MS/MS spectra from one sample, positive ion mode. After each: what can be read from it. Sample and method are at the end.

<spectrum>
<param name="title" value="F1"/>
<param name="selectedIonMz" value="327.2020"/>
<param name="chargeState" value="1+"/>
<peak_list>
<peak mz="87.0459" intensity="67"/>
<peak mz="89.0599" intensity="1000" ann="C4H9O2+"/>
<peak mz="90.0645" intensity="40"/>
<peak mz="133.0862" intensity="956" ann="C6H13O3+"/>
<peak mz="134.0891" intensity="71"/>
<peak mz="177.1114" intensity="317" ann="C8H17O4+"/>
<peak mz="221.1392" intensity="43" ann="C10H21O5+"/>
<peak mz="239.1505" intensity="125"/>
<peak mz="283.1755" intensity="65" ann="C12H27O7+ (loss of C2H4O)"/>
<peak mz="327.2026" intensity="896" ann="C14H31O8+ precursor"/>
</peak_list>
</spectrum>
Composition C14H31O8+; not identified further. Likely class: Organooxygen compounds. Estimated probability 1.00. RT 140 s.

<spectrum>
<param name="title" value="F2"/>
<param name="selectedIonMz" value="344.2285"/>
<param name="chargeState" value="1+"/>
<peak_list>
<peak mz="89.0604" intensity="313" ann="C4H9O2+"/>
<peak mz="133.0862" intensity="326" ann="C6H13O3+"/>
<peak mz="134.0903" intensity="35"/>
<peak mz="177.1121" intensity="151" ann="C8H17O4+"/>
<peak mz="221.1388" intensity="46"/>
<peak mz="283.1750" intensity="33"/>
<peak mz="327.2015" intensity="1000" ann="C14H31O8+ (loss of NH3)"/>
<peak mz="328.2052" intensity="141"/>
<peak mz="344.2295" intensity="61" ann="C14H34NO8+ precursor"/>
</peak_list>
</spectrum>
Best structure, with high confidence: heptaethylene glycol, OCCOCCOCCOCCOCCOCCOCCO (C14H30O8, [M+NH4]+). Estimated probability 0.97. RT 141 s.
Candidates for C14H30O8 [M+NH4]+, with the chance of each: heptaethylene glycol, OCCOCCOCCOCCOCCOCCOCCO 0.97; not listed 0.03

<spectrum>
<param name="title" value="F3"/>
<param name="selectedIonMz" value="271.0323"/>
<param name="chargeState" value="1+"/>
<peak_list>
<peak mz="92.0498" intensity="103" ann="C6H6N+"/>
<peak mz="108.0451" intensity="126" ann="C6H6NO+"/>
<peak mz="116.0302" intensity="54"/>
<peak mz="156.0116" intensity="1000" ann="C6H6NO2S+"/>
<peak mz="157.0145" intensity="112"/>
<peak mz="271.0330" intensity="365" ann="C9H11N4O2S2+ precursor"/>
</peak_list>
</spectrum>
[M+H]+, C9H10N4O2S2, Cc1nnc(NS(=O)(=O)c2ccc(N)cc2)s1, sulfamethizole [level 2]. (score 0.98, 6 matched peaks). RT 148 s.

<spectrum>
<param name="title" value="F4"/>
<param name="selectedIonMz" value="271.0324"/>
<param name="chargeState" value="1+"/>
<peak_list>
<peak mz="92.0501" intensity="125" ann="C6H6N+"/>
<peak mz="108.0451" intensity="181" ann="C6H6NO+"/>
<peak mz="116.0285" intensity="52"/>
<peak mz="156.0116" intensity="1000" ann="C6H6NO2S+"/>
<peak mz="157.0149" intensity="80"/>
<peak mz="271.0320" intensity="525" ann="C9H11N4O2S2+ precursor"/>
</peak_list>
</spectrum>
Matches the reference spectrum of sulfamethizole. Formula C9H10N4O2S2, ion [M+H]+, structure O=S(=O)(Nc1nnc(C)s1)c1ccc(N)cc1. Compound class: Benzenoids / Benzene and substituted derivatives. RT 149 s.

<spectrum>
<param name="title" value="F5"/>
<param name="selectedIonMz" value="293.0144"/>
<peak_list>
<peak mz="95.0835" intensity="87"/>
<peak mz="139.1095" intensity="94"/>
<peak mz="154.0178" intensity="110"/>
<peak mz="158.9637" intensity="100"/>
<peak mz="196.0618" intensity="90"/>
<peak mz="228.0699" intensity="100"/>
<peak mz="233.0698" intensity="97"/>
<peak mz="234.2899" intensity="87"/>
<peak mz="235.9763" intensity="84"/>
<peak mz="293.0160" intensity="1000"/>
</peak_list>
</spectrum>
No annotation. RT 151 s.

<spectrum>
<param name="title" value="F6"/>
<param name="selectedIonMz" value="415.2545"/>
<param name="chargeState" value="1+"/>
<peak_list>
<peak mz="87.0449" intensity="44" ann="C4H7O2+"/>
<peak mz="89.0600" intensity="1000" ann="C4H9O2+"/>
<peak mz="133.0866" intensity="997" ann="C6H13O3+"/>
<peak mz="134.0898" intensity="65"/>
<peak mz="177.1127" intensity="514" ann="C8H17O4+"/>
<peak mz="221.1391" intensity="149" ann="C10H21O5+"/>
<peak mz="265.1676" intensity="40"/>
<peak mz="327.2018" intensity="65" ann="C14H31O8+ (loss of C4H8O2)"/>
<peak mz="371.2290" intensity="69" ann="C16H35O9+ (loss of C2H4O)"/>
<peak mz="415.2544" intensity="876" ann="C18H39O10+ precursor"/>
</peak_list>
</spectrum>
Putatively Nonaethylene glycol (C18H38O10, [M+H]+): OCCOCCOCCOCCOCCOCCOCCOCCOCCO. Class: Organic oxygen compounds / Organooxygen compounds. RT 156 s.

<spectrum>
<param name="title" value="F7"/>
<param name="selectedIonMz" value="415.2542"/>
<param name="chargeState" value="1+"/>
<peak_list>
<peak mz="87.0445" intensity="40" ann="C4H7O2+"/>
<peak mz="89.0603" intensity="863" ann="C4H9O2+"/>
<peak mz="133.0863" intensity="1000" ann="C6H13O3+"/>
<peak mz="134.0908" intensity="65"/>
<peak mz="177.1127" intensity="526" ann="C8H17O4+"/>
<peak mz="221.1384" intensity="155" ann="C10H21O5+"/>
<peak mz="265.1651" intensity="53" ann="C12H25O6+"/>
<peak mz="327.2004" intensity="78" ann="C14H31O8+ (loss of C4H8O2)"/>
<peak mz="371.2297" intensity="117"/>
<peak mz="415.2543" intensity="932" ann="C18H39O10+ precursor"/>
</peak_list>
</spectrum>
Level 2: Nonaethylene glycol | C18H38O10 | [M+H]+ | C(COCCOCCO)OCCOCCOCCOCCOCCOCCO. (Organic oxygen compounds / Organooxygen compounds). RT 157 s.

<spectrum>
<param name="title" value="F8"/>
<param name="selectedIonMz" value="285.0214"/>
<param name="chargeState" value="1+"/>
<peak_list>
<peak mz="92.0500" intensity="113" ann="C6H6N+"/>
<peak mz="94.0675" intensity="39"/>
<peak mz="108.0444" intensity="256" ann="C6H6NO+"/>
<peak mz="119.0162" intensity="33"/>
<peak mz="119.0871" intensity="33"/>
<peak mz="130.0160" intensity="43" ann="C4H5ClN3+"/>
<peak mz="156.0117" intensity="1000" ann="C6H6NO2S+"/>
<peak mz="157.0152" intensity="69"/>
<peak mz="285.0192" intensity="425" ann="C10H10ClN4O2S+ precursor"/>
</peak_list>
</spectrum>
Level 3: C10H9ClN4O2S | [M+H]+ | Sulfachloropyridazine or isomer | Nc1ccc(S(=O)(=O)Nc2ccc(Cl)nn2)cc1 The spectrum does not separate it from Sulfaclozine (Nc1ccc(S(=O)(=O)Nc2cncc(Cl)n2)cc1). Compound class: Benzenoids > Benzene and substituted derivatives. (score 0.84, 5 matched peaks). RT 168 s.

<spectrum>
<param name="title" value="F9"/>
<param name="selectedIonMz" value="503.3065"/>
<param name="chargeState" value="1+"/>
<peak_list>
<peak mz="87.0444" intensity="67" ann="C4H7O2+"/>
<peak mz="89.0603" intensity="732" ann="C4H9O2+"/>
<peak mz="103.0400" intensity="93"/>
<peak mz="133.0864" intensity="1000" ann="C6H13O3+"/>
<peak mz="134.0900" intensity="80"/>
<peak mz="177.1125" intensity="612" ann="C8H17O4+"/>
<peak mz="221.1387" intensity="185" ann="C10H21O5+"/>
<peak mz="265.1659" intensity="97"/>
<peak mz="487.2387" intensity="84"/>
<peak mz="503.3070" intensity="979" ann="C22H47O12+ precursor"/>
</peak_list>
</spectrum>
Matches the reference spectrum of undecaethylene glycol. Formula C22H46O12, ion [M+H]+, structure OCCOCCOCCOCCOCCOCCOCCOCCOCCOCCOCCO. Compound class: Organic oxygen compounds > Organooxygen compounds. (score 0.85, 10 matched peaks). RT 169 s.

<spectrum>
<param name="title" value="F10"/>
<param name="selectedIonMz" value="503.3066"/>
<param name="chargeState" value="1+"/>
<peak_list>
<peak mz="89.0601" intensity="651" ann="C4H9O2+"/>
<peak mz="131.0700" intensity="57" ann="C6H11O3+"/>
<peak mz="133.0864" intensity="1000" ann="C6H13O3+"/>
<peak mz="134.0893" intensity="56"/>
<peak mz="177.1126" intensity="581" ann="C8H17O4+"/>
<peak mz="221.1395" intensity="200"/>
<peak mz="265.1658" intensity="95"/>
<peak mz="309.1900" intensity="54"/>
<peak mz="459.2807" intensity="68" ann="C20H43O11+ (loss of C2H4O)"/>
<peak mz="503.3071" intensity="883" ann="C22H47O12+ precursor"/>
</peak_list>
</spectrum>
Level 2: undecaethylene glycol | C22H46O12 | [M+H]+ | C(COCCOCCOCCOCCOCCOCCO)OCCOCCOCCOCCO. (Organic oxygen compounds > Organooxygen compounds). RT 170 s.

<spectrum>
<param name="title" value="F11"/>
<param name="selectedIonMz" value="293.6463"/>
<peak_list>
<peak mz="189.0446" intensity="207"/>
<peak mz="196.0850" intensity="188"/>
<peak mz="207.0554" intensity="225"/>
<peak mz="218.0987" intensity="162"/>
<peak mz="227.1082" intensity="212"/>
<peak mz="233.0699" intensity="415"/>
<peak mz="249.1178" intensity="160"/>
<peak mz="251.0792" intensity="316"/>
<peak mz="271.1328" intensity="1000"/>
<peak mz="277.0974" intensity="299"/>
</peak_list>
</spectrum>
Not annotated. RT 174 s.

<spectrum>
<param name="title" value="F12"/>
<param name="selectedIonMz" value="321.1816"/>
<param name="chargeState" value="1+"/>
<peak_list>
<peak mz="108.0808" intensity="230" ann="C7H10N+"/>
<peak mz="136.0757" intensity="287" ann="C8H10NO+"/>
<peak mz="150.0915" intensity="532" ann="C9H12NO+"/>
<peak mz="168.1025" intensity="1000" ann="C9H14NO2+"/>
<peak mz="178.0863" intensity="481" ann="C10H12NO2+"/>
<peak mz="196.0956" intensity="605" ann="C10H14NO3+"/>
<peak mz="275.1754" intensity="488" ann="C16H23N2O2+ (loss of CH2O2)"/>
<peak mz="293.1858" intensity="318" ann="C16H25N2O3+ (loss of CO)"/>
<peak mz="303.1700" intensity="866" ann="C17H23N2O3+ (loss of H2O)"/>
<peak mz="321.1819" intensity="926" ann="C17H25N2O4+ precursor"/>
</peak_list>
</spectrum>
C17H25N2O4+; most likely C17H24N2O4 as [M+H]+. No structure assigned. Estimated probability 0.90. RT 209 s.

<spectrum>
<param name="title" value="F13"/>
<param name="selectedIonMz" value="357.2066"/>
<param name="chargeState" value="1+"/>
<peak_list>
<peak mz="121.0647" intensity="320" ann="C8H9O+"/>
<peak mz="135.0813" intensity="199"/>
<peak mz="147.0815" intensity="251"/>
<peak mz="225.1290" intensity="121"/>
<peak mz="253.1585" intensity="125" ann="C18H21O+"/>
<peak mz="265.1586" intensity="200" ann="C19H21O+ (loss of C3H8O3)"/>
<peak mz="293.1903" intensity="263" ann="C21H25O+ (loss of CH2O2 + H2O)"/>
<peak mz="311.1994" intensity="303" ann="C21H27O2+ (loss of CH2O2)"/>
<peak mz="339.1955" intensity="1000" ann="C22H27O3+ (loss of H2O)"/>
<peak mz="340.2003" intensity="236"/>
</peak_list>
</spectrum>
C22H29O4+; most likely C22H28O4 as [M+H]+. No structure assigned. Likely class: Steroids and steroid derivatives. Estimated probability 0.98. RT 248 s.
Candidates for C22H28O4 [M+H]+, with the chance of each: CC(C(=O)O)C1CCC2C3CCC4=CC(=O)C=CC4(C)C3C(=O)CC12C 0.08; CC1CC2C3CCC4=CC(=O)C=CC4(C)C3CCC2(C)C1C(=O)C(=O)O 0.05; CC(C(=O)O)C1CCC2C3CCC4=CC(=O)C=CC4(C)C3CC(=O)C12C (in silico) 0.05; CC1CC2C3CCC4=CC(=O)C=CC4(C)C34OC4CC2(C)C1C(=O)CO 0.04; not listed 0.78

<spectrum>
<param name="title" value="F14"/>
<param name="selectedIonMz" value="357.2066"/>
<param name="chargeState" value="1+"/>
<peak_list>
<peak mz="121.0654" intensity="262" ann="C8H9O+"/>
<peak mz="135.0804" intensity="140" ann="C9H11O+"/>
<peak mz="147.0813" intensity="190"/>
<peak mz="225.1279" intensity="104" ann="C16H17O+"/>
<peak mz="253.1578" intensity="120" ann="C18H21O+"/>
<peak mz="265.1587" intensity="133" ann="C19H21O+ (loss of C3H8O3)"/>
<peak mz="293.1904" intensity="269" ann="C21H25O+ (loss of CH2O2 + H2O)"/>
<peak mz="311.2006" intensity="303" ann="C21H27O2+ (loss of CH2O2)"/>
<peak mz="339.1957" intensity="1000" ann="C22H27O3+ (loss of H2O)"/>
<peak mz="340.1981" intensity="185"/>
</peak_list>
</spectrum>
C22H29O4+; most likely C22H28O4 as [M+H]+. No structure assigned. Likely class: Steroids and steroid derivatives. Estimated probability 0.98. RT 248 s.
Candidates for C22H28O4 [M+H]+, with the chance of each: CC(C(=O)O)C1CCC2C3CCC4=CC(=O)C=CC4(C)C3C(=O)CC12C 0.08; CC1CC2C3CCC4=CC(=O)C=CC4(C)C3CCC2(C)C1C(=O)C(=O)O 0.05; CC(C(=O)O)C1CCC2C3CCC4=CC(=O)C=CC4(C)C3CC(=O)C12C (in silico) 0.05; CC1CC2C3CCC4=CC(=O)C=CC4(C)C34OC4CC2(C)C1C(=O)CO 0.04; not listed 0.78

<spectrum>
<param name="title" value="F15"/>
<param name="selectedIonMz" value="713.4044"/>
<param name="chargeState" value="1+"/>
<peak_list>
<peak mz="121.0647" intensity="171" ann="C8H9O+"/>
<peak mz="137.0985" intensity="97"/>
<peak mz="147.0845" intensity="98"/>
<peak mz="161.0975" intensity="111"/>
<peak mz="311.2014" intensity="405" ann="C21H27O2+"/>
<peak mz="312.2022" intensity="101"/>
<peak mz="339.1950" intensity="1000" ann="C22H27O3+"/>
<peak mz="340.1970" intensity="414"/>
<peak mz="357.2065" intensity="938" ann="C22H29O4+"/>
<peak mz="358.2143" intensity="286" ann="C22H30O4+•"/>
</peak_list>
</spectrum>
Composition C44H57O8+; not identified further. Likely class: Steroids and steroid derivatives. Estimated probability 0.94. RT 249 s.

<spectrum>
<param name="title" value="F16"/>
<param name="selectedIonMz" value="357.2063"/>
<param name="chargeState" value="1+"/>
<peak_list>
<peak mz="121.0647" intensity="292" ann="C8H9O+"/>
<peak mz="135.0805" intensity="170" ann="C9H11O+"/>
<peak mz="147.0803" intensity="252" ann="C10H11O+"/>
<peak mz="203.1445" intensity="112"/>
<peak mz="265.1629" intensity="169"/>
<peak mz="293.1906" intensity="203" ann="C21H25O+ (loss of CH2O2 + H2O)"/>
<peak mz="311.2005" intensity="358" ann="C21H27O2+ (loss of CH2O2)"/>
<peak mz="339.1963" intensity="1000" ann="C22H27O3+ (loss of H2O)"/>
<peak mz="340.1996" intensity="225"/>
<peak mz="357.2089" intensity="119" ann="C22H29O4+ precursor"/>
</peak_list>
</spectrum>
C22H29O4+; most likely C22H28O4 as [M+H]+. No structure assigned. Likely class: Steroids and steroid derivatives. Estimated probability 0.98. RT 249 s.
Candidates for C22H28O4 [M+H]+, with the chance of each: CC(C(=O)O)C1CCC2C3CCC4=CC(=O)C=CC4(C)C3C(=O)CC12C 0.08; CC1CC2C3CCC4=CC(=O)C=CC4(C)C3CCC2(C)C1C(=O)C(=O)O 0.05; CC(C(=O)O)C1CCC2C3CCC4=CC(=O)C=CC4(C)C3CC(=O)C12C (in silico) 0.05; CC1CC2C3CCC4=CC(=O)C=CC4(C)C34OC4CC2(C)C1C(=O)CO 0.04; not listed 0.78

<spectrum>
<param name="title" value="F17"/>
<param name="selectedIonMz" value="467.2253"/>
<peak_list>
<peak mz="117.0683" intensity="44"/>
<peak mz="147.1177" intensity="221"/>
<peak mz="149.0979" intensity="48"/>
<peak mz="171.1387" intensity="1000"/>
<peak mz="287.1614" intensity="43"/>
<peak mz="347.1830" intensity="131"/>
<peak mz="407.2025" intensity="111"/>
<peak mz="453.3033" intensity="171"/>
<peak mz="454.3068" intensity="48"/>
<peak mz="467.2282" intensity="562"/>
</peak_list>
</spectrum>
Not annotated. RT 295 s.

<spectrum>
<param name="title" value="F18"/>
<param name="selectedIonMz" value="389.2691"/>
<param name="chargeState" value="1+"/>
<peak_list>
<peak mz="119.0856" intensity="104" ann="C9H11+"/>
<peak mz="147.1171" intensity="130" ann="C11H15+"/>
<peak mz="199.1494" intensity="146"/>
<peak mz="325.2532" intensity="526" ann="C23H33O+ (loss of CH2O2 + H2O)"/>
<peak mz="326.2585" intensity="102"/>
<peak mz="335.2433" intensity="91"/>
<peak mz="353.2426" intensity="109"/>
<peak mz="371.2564" intensity="1000" ann="C24H35O3+ (loss of H2O)"/>
<peak mz="372.2637" intensity="175" ann="C24H36O3+•"/>
<peak mz="389.2687" intensity="153" ann="C24H37O4+ precursor"/>
</peak_list>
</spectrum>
Composition C24H37O4+; not identified further. Estimated probability 1.00. RT 308 s.

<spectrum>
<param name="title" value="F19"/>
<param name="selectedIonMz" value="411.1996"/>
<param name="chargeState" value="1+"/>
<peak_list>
<peak mz="107.0857" intensity="61" ann="C8H11+"/>
<peak mz="149.1331" intensity="210" ann="C11H17+"/>
<peak mz="150.1372" intensity="20"/>
<peak mz="173.1311" intensity="17" ann="C13H17+"/>
<peak mz="291.1558" intensity="42" ann="C15H24NaO4+"/>
<peak mz="349.2019" intensity="30"/>
<peak mz="351.1768" intensity="122" ann="C17H28NaO6+ (loss of C2H4O2)"/>
<peak mz="352.1845" intensity="30"/>
<peak mz="409.2229" intensity="54"/>
<peak mz="411.1978" intensity="1000" ann="C19H32NaO8+ precursor"/>
</peak_list>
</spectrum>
C19H32NaO8+; most likely C19H32O8 as [M+Na]+. No structure assigned. Likely class: Carboxylic acids and derivatives. Estimated probability 0.96. RT 314 s.

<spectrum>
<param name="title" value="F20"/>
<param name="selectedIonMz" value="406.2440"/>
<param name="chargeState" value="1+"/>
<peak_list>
<peak mz="93.0700" intensity="96" ann="C7H9+"/>
<peak mz="107.0859" intensity="102" ann="C8H11+"/>
<peak mz="121.1001" intensity="58" ann="C9H13+"/>
<peak mz="149.1331" intensity="1000" ann="C11H17+"/>
<peak mz="150.1342" intensity="79"/>
<peak mz="167.1472" intensity="71"/>
<peak mz="209.1534" intensity="89" ann="C13H21O2+"/>
<peak mz="269.1755" intensity="77" ann="C15H25O4+"/>
<peak mz="329.1966" intensity="384" ann="C17H29O6+ (loss of C2H7NO2)"/>
<peak mz="330.2004" intensity="75"/>
</peak_list>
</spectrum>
C19H36NO8+; most likely C19H32O8 as [M+NH4]+. No structure assigned. Likely class: Carboxylic acids and derivatives. Estimated probability 0.96. RT 314 s.

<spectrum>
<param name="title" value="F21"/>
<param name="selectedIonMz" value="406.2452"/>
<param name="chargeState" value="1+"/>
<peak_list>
<peak mz="93.0697" intensity="73" ann="C7H9+"/>
<peak mz="107.0847" intensity="122" ann="C8H11+"/>
<peak mz="121.0992" intensity="79"/>
<peak mz="149.1331" intensity="1000" ann="C11H17+"/>
<peak mz="150.1366" intensity="75"/>
<peak mz="209.1537" intensity="42" ann="C13H21O2+"/>
<peak mz="269.1783" intensity="99"/>
<peak mz="329.1953" intensity="438" ann="C17H29O6+ (loss of C2H7NO2)"/>
<peak mz="330.1968" intensity="43"/>
<peak mz="406.2490" intensity="49"/>
</peak_list>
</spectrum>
C19H36NO8+; most likely C19H32O8 as [M+NH4]+. No structure assigned. Likely class: Carboxylic acids and derivatives. Estimated probability 0.96. RT 315 s.

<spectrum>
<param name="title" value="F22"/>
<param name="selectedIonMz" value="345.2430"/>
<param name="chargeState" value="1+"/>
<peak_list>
<peak mz="97.0653" intensity="202" ann="C6H9O+"/>
<peak mz="109.0654" intensity="189" ann="C7H9O+"/>
<peak mz="123.0810" intensity="20" ann="C8H11O+"/>
<peak mz="177.1290" intensity="20"/>
<peak mz="253.1973" intensity="24"/>
<peak mz="271.2064" intensity="78" ann="C19H27O+ (loss of C3H6O2)"/>
<peak mz="281.2266" intensity="20" ann="C21H29+ (loss of CH2O2 + H2O)"/>
<peak mz="299.2373" intensity="41" ann="C21H31O+ (loss of CH2O2)"/>
<peak mz="327.2324" intensity="32" ann="C22H31O2+ (loss of H2O)"/>
<peak mz="345.2430" intensity="1000" ann="C22H33O3+ precursor"/>
</peak_list>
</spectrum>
Composition C22H33O3+; not identified further. Estimated probability 1.00. RT 318 s.

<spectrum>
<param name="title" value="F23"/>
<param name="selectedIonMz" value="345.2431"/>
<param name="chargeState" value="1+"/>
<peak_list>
<peak mz="97.0652" intensity="191" ann="C6H9O+"/>
<peak mz="109.0654" intensity="172" ann="C7H9O+"/>
<peak mz="123.0814" intensity="21"/>
<peak mz="177.1278" intensity="31" ann="C12H17O+"/>
<peak mz="253.1947" intensity="21" ann="C19H25+ (loss of C3H8O3)"/>
<peak mz="271.2050" intensity="73" ann="C19H27O+ (loss of C3H6O2)"/>
<peak mz="281.2288" intensity="17"/>
<peak mz="299.2395" intensity="41"/>
<peak mz="327.2307" intensity="20" ann="C22H31O2+ (loss of H2O)"/>
<peak mz="345.2423" intensity="1000" ann="C22H33O3+ precursor"/>
</peak_list>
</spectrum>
Composition C22H33O3+; not identified further. Likely class: Steroids and steroid derivatives. Estimated probability 1.00. RT 319 s.

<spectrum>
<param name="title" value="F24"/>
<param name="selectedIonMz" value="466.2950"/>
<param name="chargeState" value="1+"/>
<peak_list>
<peak mz="155.0061" intensity="68"/>
<peak mz="293.0893" intensity="72"/>
<peak mz="294.2776" intensity="94" ann="C19H36NO+"/>
<peak mz="325.2754" intensity="1000"/>
<peak mz="326.2792" intensity="251"/>
<peak mz="359.0754" intensity="74"/>
<peak mz="400.1306" intensity="94"/>
<peak mz="419.1786" intensity="88"/>
<peak mz="435.1443" intensity="99"/>
<peak mz="466.2922" intensity="304" ann="C22H45NO7P+ precursor"/>
</peak_list>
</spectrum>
[M+H]+ of LPE 17:1, C22H44NO7P (rule-based lipid annotation). Double-bond position and branching are not determined. RT 344 s.

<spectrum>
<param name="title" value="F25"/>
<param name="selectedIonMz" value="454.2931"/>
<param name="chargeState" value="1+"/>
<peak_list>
<peak mz="216.0647" intensity="38"/>
<peak mz="282.2751" intensity="66"/>
<peak mz="283.2860" intensity="33"/>
<peak mz="313.2743" intensity="1000" ann="C19H37O3+"/>
<peak mz="314.2784" intensity="277"/>
<peak mz="393.2385" intensity="84" ann="C19H38O6P+ (loss of C2H7NO)"/>
<peak mz="436.2833" intensity="218" ann="C21H43NO6P+ (loss of H2O)"/>
<peak mz="437.2874" intensity="84"/>
<peak mz="454.2953" intensity="563" ann="C21H45NO7P+ precursor"/>
</peak_list>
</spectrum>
[M+H]+ of LPE 16:0, C21H44NO7P (rule-based lipid annotation). RT 348 s.

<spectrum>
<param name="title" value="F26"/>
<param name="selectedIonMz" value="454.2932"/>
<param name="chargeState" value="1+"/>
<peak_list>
<peak mz="216.0629" intensity="75" ann="C5H15NO6P+"/>
<peak mz="282.2796" intensity="92" ann="C18H36NO+"/>
<peak mz="313.2747" intensity="1000" ann="C19H37O3+"/>
<peak mz="314.2799" intensity="197"/>
<peak mz="393.2408" intensity="73" ann="C19H38O6P+ (loss of C2H7NO)"/>
<peak mz="436.2803" intensity="176" ann="C21H43NO6P+ (loss of H2O)"/>
<peak mz="437.2893" intensity="38"/>
<peak mz="454.2935" intensity="572" ann="C21H45NO7P+ precursor"/>
</peak_list>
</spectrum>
Level 3: LPE 16:0 | C21H44NO7P | [M+H]+. RT 349 s.

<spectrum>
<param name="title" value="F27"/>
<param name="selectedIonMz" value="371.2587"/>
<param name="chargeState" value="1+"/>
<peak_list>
<peak mz="97.0655" intensity="179" ann="C6H9O+"/>
<peak mz="109.0648" intensity="184" ann="C7H9O+"/>
<peak mz="145.1007" intensity="21" ann="C11H13+"/>
<peak mz="177.1291" intensity="22"/>
<peak mz="253.1941" intensity="36" ann="C19H25+"/>
<peak mz="271.2034" intensity="48" ann="C19H27O+"/>
<peak mz="325.2522" intensity="24" ann="C23H33O+ (loss of CH2O2)"/>
<peak mz="335.2349" intensity="32" ann="C24H31O+ (loss of 2 H2O)"/>
<peak mz="353.2480" intensity="52" ann="C24H33O2+ (loss of H2O)"/>
<peak mz="371.2582" intensity="1000" ann="C24H35O3+ precursor"/>
</peak_list>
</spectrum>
Composition C24H35O3+; not identified further. Estimated probability 1.00. RT 350 s.

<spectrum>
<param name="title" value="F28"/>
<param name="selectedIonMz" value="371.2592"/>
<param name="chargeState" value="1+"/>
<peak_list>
<peak mz="83.0513" intensity="32"/>
<peak mz="97.0646" intensity="270" ann="C6H9O+"/>
<peak mz="98.0682" intensity="31"/>
<peak mz="109.0655" intensity="251" ann="C7H9O+"/>
<peak mz="123.0800" intensity="45" ann="C8H11O+"/>
<peak mz="145.1015" intensity="39" ann="C11H13+"/>
<peak mz="253.1958" intensity="74" ann="C19H25+"/>
<peak mz="271.2061" intensity="43" ann="C19H27O+"/>
<peak mz="353.2557" intensity="33"/>
<peak mz="371.2585" intensity="1000" ann="C24H35O3+ precursor"/>
</peak_list>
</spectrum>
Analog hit: 16-dehydroprogesterone | CC(=O)C1=CCC2C3CC=C4CC(=O)CCC4(C)C3CCC12C | [M+H]+ | delta +58.0419 | +C3H6O. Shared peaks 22, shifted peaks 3. That gives C24H34O3 ([M+H]+). The link is tentative. RT 351 s.

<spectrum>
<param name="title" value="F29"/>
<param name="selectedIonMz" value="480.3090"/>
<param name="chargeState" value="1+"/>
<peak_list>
<peak mz="216.0635" intensity="169" ann="C5H15NO6P+"/>
<peak mz="217.0780" intensity="62"/>
<peak mz="232.0728" intensity="61" ann="C9H15NO4P+"/>
<peak mz="308.3007" intensity="225"/>
<peak mz="339.2441" intensity="128"/>
<peak mz="339.2913" intensity="1000"/>
<peak mz="340.2922" intensity="193"/>
<peak mz="419.2629" intensity="71"/>
<peak mz="462.3085" intensity="178"/>
<peak mz="480.3090" intensity="612" ann="C23H47NO7P+ precursor"/>
</peak_list>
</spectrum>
Lipid: LPE 18:1 (C23H46NO7P, [M+H]+). RT 356 s.

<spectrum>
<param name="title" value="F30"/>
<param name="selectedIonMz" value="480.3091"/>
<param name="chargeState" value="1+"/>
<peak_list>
<peak mz="177.2202" intensity="48"/>
<peak mz="216.0664" intensity="74"/>
<peak mz="308.3008" intensity="55"/>
<peak mz="339.2892" intensity="1000" ann="C21H39O3+"/>
<peak mz="341.2997" intensity="70"/>
<peak mz="345.0737" intensity="50"/>
<peak mz="379.2004" intensity="52"/>
<peak mz="449.1683" intensity="47"/>
<peak mz="462.3008" intensity="257"/>
<peak mz="480.3137" intensity="349"/>
</peak_list>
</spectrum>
[M+H]+ of LPE 18:1, C23H46NO7P (rule-based lipid annotation). RT 357 s.

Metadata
Species: Homo sapiens
Instrument: maXis impact HD
Study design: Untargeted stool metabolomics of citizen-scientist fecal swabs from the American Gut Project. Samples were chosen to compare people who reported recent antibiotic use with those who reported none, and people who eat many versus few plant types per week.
Extract: 90% ethanol-water
Method: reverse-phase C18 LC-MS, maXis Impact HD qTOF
Material: stool (fecal swab)
Dataset: American Gut Phase 1 - Metabolomics
Keywords: human, stool, fecal, metabolome
